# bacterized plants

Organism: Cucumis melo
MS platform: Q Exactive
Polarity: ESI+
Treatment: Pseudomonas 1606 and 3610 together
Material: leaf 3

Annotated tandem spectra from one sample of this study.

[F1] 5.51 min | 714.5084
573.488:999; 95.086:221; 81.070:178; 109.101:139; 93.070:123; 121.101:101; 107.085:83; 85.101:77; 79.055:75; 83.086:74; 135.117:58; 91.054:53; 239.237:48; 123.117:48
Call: Fragments are those of a phosphatidylethanolamine. Mass fits PE 34:3, C39H72NO8P, as [M+H]+.
Annotated peaks: 79.055 C6H7+ | 81.070 C6H9+ | 83.086 C6H11+ | 85.101 C6H13+ | 91.054 C7H7+ | 93.070 C7H9+ | 95.086 C7H11+ | 107.085 C8H11+ | 109.101 C8H13+ | 121.101 C9H13+ | 123.117 C9H15+ | 135.117 C10H15+ | 239.237 C16H31O+ | 573.488 C37H65O4+

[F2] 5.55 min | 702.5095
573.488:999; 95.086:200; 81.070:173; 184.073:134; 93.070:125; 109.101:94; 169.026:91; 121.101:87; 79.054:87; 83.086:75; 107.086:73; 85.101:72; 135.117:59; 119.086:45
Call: Composition C38H73NO8P+; not identified further. Class: Glycerophospholipids.
Annotated peaks: 79.054 C6H7+ | 81.070 C6H9+ | 83.086 C6H11+ | 85.101 C6H13+ | 93.070 C7H9+ | 95.086 C7H11+ | 107.086 C8H11+ | 109.101 C8H13+ | 119.086 C9H11+ | 121.101 C9H13+ | 135.117 C10H15+ | 169.026 C4H10O5P+ | 184.073 C5H15NO4P+ | 573.488 C37H65O4+

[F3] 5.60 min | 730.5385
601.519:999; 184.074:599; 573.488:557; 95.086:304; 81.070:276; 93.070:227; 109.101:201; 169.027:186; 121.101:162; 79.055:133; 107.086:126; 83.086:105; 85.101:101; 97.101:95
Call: Composition C40H77NO8P+; not identified further. Class: Glycerophospholipids.
Annotated peaks: 79.055 C6H7+ | 81.070 C6H9+ | 83.086 C6H11+ | 85.101 C6H13+ | 93.070 C7H9+ | 95.086 C7H11+ | 97.101 C7H13+ | 107.086 C8H11+ | 109.101 C8H13+ | 121.101 C9H13+ | 169.027 C4H10O5P+ | 184.074 C5H15NO4P+ | 573.488 C37H65O4+ | 601.519 C39H69O4+

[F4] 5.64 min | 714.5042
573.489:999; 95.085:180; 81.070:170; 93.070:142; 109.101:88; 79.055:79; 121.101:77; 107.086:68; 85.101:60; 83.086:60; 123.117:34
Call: [M+H]+ of PE 34:3, C39H72NO8P (rule-based lipid annotation).
Annotated peaks: 79.055 C6H7+ | 81.070 C6H9+ | 83.086 C6H11+ | 85.101 C6H13+ | 93.070 C7H9+ | 95.085 C7H11+ | 107.086 C8H11+ | 109.101 C8H13+ | 121.101 C9H13+ | 573.489 C37H65O4+

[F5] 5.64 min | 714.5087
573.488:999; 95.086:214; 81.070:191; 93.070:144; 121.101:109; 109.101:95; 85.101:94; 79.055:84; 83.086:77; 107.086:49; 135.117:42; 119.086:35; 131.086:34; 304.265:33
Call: PE 34:3, C39H72NO8P, [M+H]+; phosphatidylethanolamine by its class-specific fragments.
Annotated peaks: 79.055 C6H7+ | 81.070 C6H9+ | 83.086 C6H11+ | 85.101 C6H13+ | 93.070 C7H9+ | 95.086 C7H11+ | 107.086 C8H11+ | 109.101 C8H13+ | 121.101 C9H13+ | 135.117 C10H15+ | 573.488 C37H65O4+

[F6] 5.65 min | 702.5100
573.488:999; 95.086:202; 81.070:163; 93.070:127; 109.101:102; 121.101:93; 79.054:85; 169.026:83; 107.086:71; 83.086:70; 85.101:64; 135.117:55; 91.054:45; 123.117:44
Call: Composition C38H73NO8P+; not identified further. Class: Glycerophospholipids.
Annotated peaks: 79.054 C6H7+ | 81.070 C6H9+ | 83.086 C6H11+ | 85.101 C6H13+ | 91.054 C7H7+ | 93.070 C7H9+ | 95.086 C7H11+ | 107.086 C8H11+ | 109.101 C8H13+ | 121.101 C9H13+ | 123.117 C9H15+ | 135.117 C10H15+ | 169.026 C4H10O5P+ | 573.488 C37H65O4+

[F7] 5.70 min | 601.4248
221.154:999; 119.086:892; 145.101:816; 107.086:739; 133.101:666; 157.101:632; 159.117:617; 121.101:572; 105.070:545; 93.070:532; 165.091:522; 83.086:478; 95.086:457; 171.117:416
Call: Composition C40H57O4+; not identified further. Class: Prenol lipids.
Annotated peaks: 83.086 C6H11+ | 93.070 C7H9+ | 95.086 C7H11+ | 105.070 C8H9+ | 107.086 C8H11+ | 119.086 C9H11+ | 121.101 C9H13+ | 133.101 C10H13+ | 145.101 C11H13+ | 157.101 C12H13+ | 159.117 C12H15+ | 165.091 C10H13O2+ | 171.117 C13H15+ | 221.154 C14H21O2+

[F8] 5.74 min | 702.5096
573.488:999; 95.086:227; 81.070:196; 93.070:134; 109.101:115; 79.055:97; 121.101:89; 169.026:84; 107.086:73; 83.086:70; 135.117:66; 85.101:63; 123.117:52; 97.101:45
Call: Composition C38H73NO8P+; not identified further. Class: Glycerophospholipids.
Annotated peaks: 79.055 C6H7+ | 81.070 C6H9+ | 83.086 C6H11+ | 85.101 C6H13+ | 93.070 C7H9+ | 95.086 C7H11+ | 97.101 C7H13+ | 107.086 C8H11+ | 109.101 C8H13+ | 121.101 C9H13+ | 123.117 C9H15+ | 135.117 C10H15+ | 169.026 C4H10O5P+ | 573.488 C37H65O4+

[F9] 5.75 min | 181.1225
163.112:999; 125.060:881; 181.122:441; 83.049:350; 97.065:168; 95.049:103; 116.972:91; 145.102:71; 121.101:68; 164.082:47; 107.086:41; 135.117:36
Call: Composition C11H17O2+; not identified further.
Annotated peaks: 83.049 C5H7O+ | 95.049 C6H7O+ | 97.065 C6H9O+ | 107.086 C8H11+ | 121.101 C9H13+ | 125.060 C7H9O2+ | 145.102 C11H13+ | 163.112 C11H15O+ | 181.122 C11H17O2+ precursor

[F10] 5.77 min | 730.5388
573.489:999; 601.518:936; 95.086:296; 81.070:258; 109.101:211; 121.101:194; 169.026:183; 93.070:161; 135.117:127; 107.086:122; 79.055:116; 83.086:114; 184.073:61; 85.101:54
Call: Composition C40H77NO8P+; not identified further. Class: Glycerophospholipids.
Annotated peaks: 79.055 C6H7+ | 81.070 C6H9+ | 83.086 C6H11+ | 85.101 C6H13+ | 93.070 C7H9+ | 95.086 C7H11+ | 107.086 C8H11+ | 109.101 C8H13+ | 121.101 C9H13+ | 135.117 C10H15+ | 169.026 C4H10O5P+ | 184.073 C5H15NO4P+ | 573.489 C37H65O4+ | 601.518 C39H69O4+

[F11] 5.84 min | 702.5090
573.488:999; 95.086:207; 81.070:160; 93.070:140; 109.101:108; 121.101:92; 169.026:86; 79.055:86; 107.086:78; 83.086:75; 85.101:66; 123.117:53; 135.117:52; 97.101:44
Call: Composition C38H73NO8P+; not identified further. Class: Glycerophospholipids.
Annotated peaks: 79.055 C6H7+ | 81.070 C6H9+ | 83.086 C6H11+ | 85.101 C6H13+ | 93.070 C7H9+ | 95.086 C7H11+ | 97.101 C7H13+ | 107.086 C8H11+ | 109.101 C8H13+ | 121.101 C9H13+ | 123.117 C9H15+ | 135.117 C10H15+ | 169.026 C4H10O5P+ | 573.488 C37H65O4+

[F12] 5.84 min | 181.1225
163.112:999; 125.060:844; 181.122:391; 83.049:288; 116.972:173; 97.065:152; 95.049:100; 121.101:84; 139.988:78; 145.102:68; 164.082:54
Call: Composition C11H17O2+; not identified further.
Annotated peaks: 83.049 C5H7O+ | 95.049 C6H7O+ | 97.065 C6H9O+ | 121.101 C9H13+ | 125.060 C7H9O2+ | 145.102 C11H13+ | 163.112 C11H15O+ | 181.122 C11H17O2+ precursor

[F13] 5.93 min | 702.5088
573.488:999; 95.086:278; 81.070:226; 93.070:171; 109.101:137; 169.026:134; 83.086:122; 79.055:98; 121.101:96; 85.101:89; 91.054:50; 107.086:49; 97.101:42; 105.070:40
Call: Composition C38H73NO8P+; not identified further. Class: Glycerophospholipids.
Annotated peaks: 79.055 C6H7+ | 81.070 C6H9+ | 83.086 C6H11+ | 85.101 C6H13+ | 91.054 C7H7+ | 93.070 C7H9+ | 95.086 C7H11+ | 97.101 C7H13+ | 105.070 C8H9+ | 107.086 C8H11+ | 109.101 C8H13+ | 121.101 C9H13+ | 169.026 C4H10O5P+ | 573.488 C37H65O4+

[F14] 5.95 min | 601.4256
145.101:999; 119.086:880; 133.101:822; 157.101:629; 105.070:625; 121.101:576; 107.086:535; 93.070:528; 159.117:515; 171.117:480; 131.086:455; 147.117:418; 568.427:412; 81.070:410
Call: Composition C40H57O4+; not identified further. Class: Prenol lipids.
Annotated peaks: 81.070 C6H9+ | 93.070 C7H9+ | 105.070 C8H9+ | 107.086 C8H11+ | 119.086 C9H11+ | 121.101 C9H13+ | 131.086 C10H11+ | 133.101 C10H13+ | 145.101 C11H13+ | 147.117 C11H15+ | 157.101 C12H13+ | 159.117 C12H15+ | 171.117 C13H15+

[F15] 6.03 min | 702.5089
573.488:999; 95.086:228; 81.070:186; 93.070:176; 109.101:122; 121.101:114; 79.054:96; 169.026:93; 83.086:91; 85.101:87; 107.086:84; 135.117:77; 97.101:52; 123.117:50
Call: Composition C38H73NO8P+; not identified further. Class: Glycerophospholipids.
Annotated peaks: 79.054 C6H7+ | 81.070 C6H9+ | 83.086 C6H11+ | 85.101 C6H13+ | 93.070 C7H9+ | 95.086 C7H11+ | 97.101 C7H13+ | 107.086 C8H11+ | 109.101 C8H13+ | 121.101 C9H13+ | 123.117 C9H15+ | 135.117 C10H15+ | 169.026 C4H10O5P+ | 573.488 C37H65O4+

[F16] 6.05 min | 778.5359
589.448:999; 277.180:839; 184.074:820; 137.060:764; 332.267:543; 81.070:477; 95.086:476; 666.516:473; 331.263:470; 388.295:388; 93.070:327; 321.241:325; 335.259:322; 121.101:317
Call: Lipid: PC 36:6 (C44H76NO8P, [M+H]+).
Annotated peaks: 81.070 C6H9+ | 93.070 C7H9+ | 95.086 C7H11+ | 121.101 C9H13+ | 137.060 C8H9O2+ | 184.074 C5H15NO4P+ | 277.180 C17H25O3+ | 321.241 C20H33O3+ | 331.263 C22H35O2+ | 335.259 C21H35O3+ | 666.516 C43H71O3P+•

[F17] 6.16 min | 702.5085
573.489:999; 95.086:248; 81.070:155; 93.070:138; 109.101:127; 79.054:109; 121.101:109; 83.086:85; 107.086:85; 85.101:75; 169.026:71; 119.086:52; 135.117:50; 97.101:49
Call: Composition C38H73NO8P+; not identified further. Class: Glycerophospholipids.
Annotated peaks: 79.054 C6H7+ | 81.070 C6H9+ | 83.086 C6H11+ | 85.101 C6H13+ | 93.070 C7H9+ | 95.086 C7H11+ | 97.101 C7H13+ | 107.086 C8H11+ | 109.101 C8H13+ | 119.086 C9H11+ | 121.101 C9H13+ | 135.117 C10H15+ | 169.026 C4H10O5P+ | 573.489 C37H65O4+

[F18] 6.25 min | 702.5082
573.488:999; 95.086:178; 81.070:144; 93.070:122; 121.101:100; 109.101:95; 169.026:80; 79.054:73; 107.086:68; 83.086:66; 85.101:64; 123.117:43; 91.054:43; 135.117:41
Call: Composition C38H73NO8P+; not identified further. Class: Glycerophospholipids.
Annotated peaks: 79.054 C6H7+ | 81.070 C6H9+ | 83.086 C6H11+ | 85.101 C6H13+ | 91.054 C7H7+ | 93.070 C7H9+ | 95.086 C7H11+ | 107.086 C8H11+ | 109.101 C8H13+ | 121.101 C9H13+ | 123.117 C9H15+ | 135.117 C10H15+ | 169.026 C4H10O5P+ | 573.488 C37H65O4+

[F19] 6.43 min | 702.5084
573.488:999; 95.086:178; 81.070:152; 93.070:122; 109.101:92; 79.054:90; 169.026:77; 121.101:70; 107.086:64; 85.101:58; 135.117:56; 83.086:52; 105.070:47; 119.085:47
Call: Composition C38H73NO8P+; not identified further. Class: Glycerophospholipids.
Annotated peaks: 79.054 C6H7+ | 81.070 C6H9+ | 83.086 C6H11+ | 85.101 C6H13+ | 93.070 C7H9+ | 95.086 C7H11+ | 105.070 C8H9+ | 107.086 C8H11+ | 109.101 C8H13+ | 119.085 C9H11+ | 121.101 C9H13+ | 135.117 C10H15+ | 169.026 C4H10O5P+ | 573.488 C37H65O4+

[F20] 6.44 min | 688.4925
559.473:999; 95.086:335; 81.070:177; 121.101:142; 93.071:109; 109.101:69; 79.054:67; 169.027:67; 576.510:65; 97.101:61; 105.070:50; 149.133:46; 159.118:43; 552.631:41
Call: Composition C37H71NO8P+; not identified further. Class: Glycerophospholipids.
Annotated peaks: 79.054 C6H7+ | 81.070 C6H9+ | 93.071 C7H9+ | 95.086 C7H11+ | 97.101 C7H13+ | 105.070 C8H9+ | 109.101 C8H13+ | 121.101 C9H13+ | 149.133 C11H17+ | 159.118 C12H15+ | 169.027 C4H10O5P+ | 559.473 C36H63O4+

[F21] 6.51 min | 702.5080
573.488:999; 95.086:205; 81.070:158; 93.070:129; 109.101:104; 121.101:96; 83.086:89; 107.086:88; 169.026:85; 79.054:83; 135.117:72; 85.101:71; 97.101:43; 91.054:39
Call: Composition C38H73NO8P+; not identified further. Class: Glycerophospholipids.
Annotated peaks: 79.054 C6H7+ | 81.070 C6H9+ | 83.086 C6H11+ | 85.101 C6H13+ | 93.070 C7H9+ | 95.086 C7H11+ | 97.101 C7H13+ | 107.086 C8H11+ | 109.101 C8H13+ | 121.101 C9H13+ | 135.117 C10H15+ | 169.026 C4H10O5P+ | 573.488 C37H65O4+

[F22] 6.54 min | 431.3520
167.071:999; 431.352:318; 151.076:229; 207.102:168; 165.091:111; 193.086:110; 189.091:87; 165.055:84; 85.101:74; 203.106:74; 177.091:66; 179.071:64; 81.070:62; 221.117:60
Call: Composition C28H47O3+; not identified further. Class: Prenol lipids.
Annotated peaks: 81.070 C6H9+ | 85.101 C6H13+ | 151.076 C9H11O2+ | 165.055 C9H9O3+ | 165.091 C10H13O2+ | 167.071 C9H11O3+ | 177.091 C11H13O2+ | 179.071 C10H11O3+ | 189.091 C12H13O2+ | 193.086 C11H13O3+ | 203.106 C13H15O2+ | 207.102 C12H15O3+ | 221.117 C13H17O3+ | 431.352 C28H47O3+ precursor

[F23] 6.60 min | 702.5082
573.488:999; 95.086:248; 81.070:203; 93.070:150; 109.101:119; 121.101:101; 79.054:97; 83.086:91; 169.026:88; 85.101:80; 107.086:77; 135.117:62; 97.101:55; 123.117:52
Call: Composition C38H73NO8P+; not identified further. Class: Glycerophospholipids.
Annotated peaks: 79.054 C6H7+ | 81.070 C6H9+ | 83.086 C6H11+ | 85.101 C6H13+ | 93.070 C7H9+ | 95.086 C7H11+ | 97.101 C7H13+ | 107.086 C8H11+ | 109.101 C8H13+ | 121.101 C9H13+ | 123.117 C9H15+ | 135.117 C10H15+ | 169.026 C4H10O5P+ | 573.488 C37H65O4+

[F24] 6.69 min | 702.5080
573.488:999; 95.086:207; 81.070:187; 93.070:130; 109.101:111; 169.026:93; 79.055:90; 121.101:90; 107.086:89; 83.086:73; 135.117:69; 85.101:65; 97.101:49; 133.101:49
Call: Composition C38H73NO8P+; not identified further. Class: Glycerophospholipids.
Annotated peaks: 79.055 C6H7+ | 81.070 C6H9+ | 83.086 C6H11+ | 85.101 C6H13+ | 93.070 C7H9+ | 95.086 C7H11+ | 97.101 C7H13+ | 107.086 C8H11+ | 109.101 C8H13+ | 121.101 C9H13+ | 133.101 C10H13+ | 135.117 C10H15+ | 169.026 C4H10O5P+ | 573.488 C37H65O4+

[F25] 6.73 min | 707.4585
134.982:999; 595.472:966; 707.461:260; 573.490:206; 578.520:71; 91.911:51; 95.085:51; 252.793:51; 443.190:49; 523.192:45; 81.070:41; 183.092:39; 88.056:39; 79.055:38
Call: Likely formula C38H69O8P ([M+Na]+, ion C38H69NaO8P+). Class: Glycerophospholipids.
Chance of each structure for C38H69O8P [M+Na]+: CCC=CCC=CCC=CCCCCCCCC(=O)OC(COC(=O)CCCCCCCCCCCCCCC)COP(=O)(O)OC: 0.30 | CCC=CCC=CCC=CCCCCCCCC(=O)OCC(COP(=O)(O)OC)OC(=O)CCCCCCCCCCCCCCC (in silico): 0.04 | CCCCC=CCC=CCCCCCCCC(=O)OC(COC(=O)CCCCCCCC=CCCCCCCC)COP(=O)(O)OC: 0.03 | not listed: 0.63
Annotated peaks: 81.070 C6H9+ | 95.085 C7H11+ | 134.982 CH5NaO4P+ | 573.490 C37H65O4+ | 707.461 C38H69NaO8P+ precursor

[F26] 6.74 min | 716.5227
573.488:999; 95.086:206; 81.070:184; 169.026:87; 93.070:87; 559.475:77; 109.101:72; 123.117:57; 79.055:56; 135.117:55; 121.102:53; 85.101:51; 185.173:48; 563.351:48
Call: Composition C39H75NO8P+; not identified further. Class: Glycerophospholipids.
Annotated peaks: 79.055 C6H7+ | 81.070 C6H9+ | 85.101 C6H13+ | 93.070 C7H9+ | 95.086 C7H11+ | 109.101 C8H13+ | 121.102 C9H13+ | 123.117 C9H15+ | 135.117 C10H15+ | 169.026 C4H10O5P+ | 559.475 C36H63O4+ | 573.488 C37H65O4+

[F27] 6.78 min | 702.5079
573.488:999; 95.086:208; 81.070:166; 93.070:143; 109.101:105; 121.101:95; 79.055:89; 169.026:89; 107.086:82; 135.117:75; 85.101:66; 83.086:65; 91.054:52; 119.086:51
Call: Composition C38H73NO8P+; not identified further. Class: Glycerophospholipids.
Annotated peaks: 79.055 C6H7+ | 81.070 C6H9+ | 83.086 C6H11+ | 85.101 C6H13+ | 91.054 C7H7+ | 93.070 C7H9+ | 95.086 C7H11+ | 107.086 C8H11+ | 109.101 C8H13+ | 119.086 C9H11+ | 121.101 C9H13+ | 135.117 C10H15+ | 169.026 C4H10O5P+ | 573.488 C37H65O4+

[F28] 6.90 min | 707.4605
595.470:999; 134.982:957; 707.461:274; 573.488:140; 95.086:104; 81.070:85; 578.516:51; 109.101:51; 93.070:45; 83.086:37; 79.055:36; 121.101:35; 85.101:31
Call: Likely formula C38H69O8P ([M+Na]+, ion C38H69NaO8P+). Class: Glycerophospholipids.
Chance of each structure for C38H69O8P [M+Na]+: CCC=CCC=CCC=CCCCCCCCC(=O)OC(COC(=O)CCCCCCCCCCCCCCC)COP(=O)(O)OC: 0.30 | CCC=CCC=CCC=CCCCCCCCC(=O)OCC(COP(=O)(O)OC)OC(=O)CCCCCCCCCCCCCCC (in silico): 0.04 | CCCCC=CCC=CCCCCCCCC(=O)OC(COC(=O)CCCCCCCC=CCCCCCCC)COP(=O)(O)OC: 0.03 | not listed: 0.63
Annotated peaks: 81.070 C6H9+ | 93.070 C7H9+ | 95.086 C7H11+ | 109.101 C8H13+ | 134.982 CH5NaO4P+ | 707.461 C38H69NaO8P+ precursor

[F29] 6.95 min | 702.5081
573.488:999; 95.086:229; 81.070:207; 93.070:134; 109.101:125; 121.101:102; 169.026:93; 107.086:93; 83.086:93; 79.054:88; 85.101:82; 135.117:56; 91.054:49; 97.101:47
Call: Composition C38H73NO8P+; not identified further. Class: Glycerophospholipids.
Annotated peaks: 79.054 C6H7+ | 81.070 C6H9+ | 83.086 C6H11+ | 85.101 C6H13+ | 91.054 C7H7+ | 93.070 C7H9+ | 95.086 C7H11+ | 97.101 C7H13+ | 107.086 C8H11+ | 109.101 C8H13+ | 121.101 C9H13+ | 135.117 C10H15+ | 169.026 C4H10O5P+ | 573.488 C37H65O4+

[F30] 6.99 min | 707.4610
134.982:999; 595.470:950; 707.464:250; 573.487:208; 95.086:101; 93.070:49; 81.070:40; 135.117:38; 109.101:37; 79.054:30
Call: Likely formula C38H69O8P ([M+Na]+, ion C38H69NaO8P+). Class: Glycerophospholipids.
Chance of each structure for C38H69O8P [M+Na]+: CCC=CCC=CCC=CCCCCCCCC(=O)OC(COC(=O)CCCCCCCCCCCCCCC)COP(=O)(O)OC: 0.30 | CCC=CCC=CCC=CCCCCCCCC(=O)OCC(COP(=O)(O)OC)OC(=O)CCCCCCCCCCCCCCC (in silico): 0.04 | CCCCC=CCC=CCCCCCCCC(=O)OC(COC(=O)CCCCCCCC=CCCCCCCC)COP(=O)(O)OC: 0.03 | not listed: 0.63
Annotated peaks: 93.070 C7H9+ | 95.086 C7H11+ | 134.982 CH5NaO4P+ | 707.464 C38H69NaO8P+ precursor

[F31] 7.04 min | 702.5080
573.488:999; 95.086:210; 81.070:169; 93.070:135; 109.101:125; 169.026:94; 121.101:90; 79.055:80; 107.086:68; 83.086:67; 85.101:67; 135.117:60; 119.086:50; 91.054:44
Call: Composition C38H73NO8P+; not identified further. Class: Glycerophospholipids.
Annotated peaks: 79.055 C6H7+ | 81.070 C6H9+ | 83.086 C6H11+ | 85.101 C6H13+ | 91.054 C7H7+ | 93.070 C7H9+ | 95.086 C7H11+ | 107.086 C8H11+ | 109.101 C8H13+ | 119.086 C9H11+ | 121.101 C9H13+ | 135.117 C10H15+ | 169.026 C4H10O5P+ | 573.488 C37H65O4+

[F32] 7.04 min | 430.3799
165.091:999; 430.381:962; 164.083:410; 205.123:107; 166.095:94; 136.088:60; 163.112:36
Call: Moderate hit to alpha-Tocopherol, Cc1c(C)c2c(c(C)c1O)CCC(C)(CCCC(C)CCCC(C)CCCC(C)C)O2; C29H50O2 as [M]+. The formula is firmer than the structure. Chain, branch and double-bond positions are not determined. Class: Lipids and lipid-like molecules > Prenol lipids.
Annotated peaks: 163.112 C11H15O+ | 165.091 C10H13O2+ | 205.123 C13H17O2+ | 430.381 C29H50O2+ precursor

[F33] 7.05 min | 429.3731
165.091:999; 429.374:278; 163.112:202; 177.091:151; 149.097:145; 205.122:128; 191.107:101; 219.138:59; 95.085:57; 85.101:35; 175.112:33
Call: Composition C29H49O2+; not identified further. Class: Prenol lipids.
Annotated peaks: 95.085 C7H11+ | 149.097 C10H13O+ | 163.112 C11H15O+ | 165.091 C10H13O2+ | 177.091 C11H13O2+ | 191.107 C12H15O2+ | 205.122 C13H17O2+ | 219.138 C14H19O2+ | 429.374 C29H49O2+ precursor
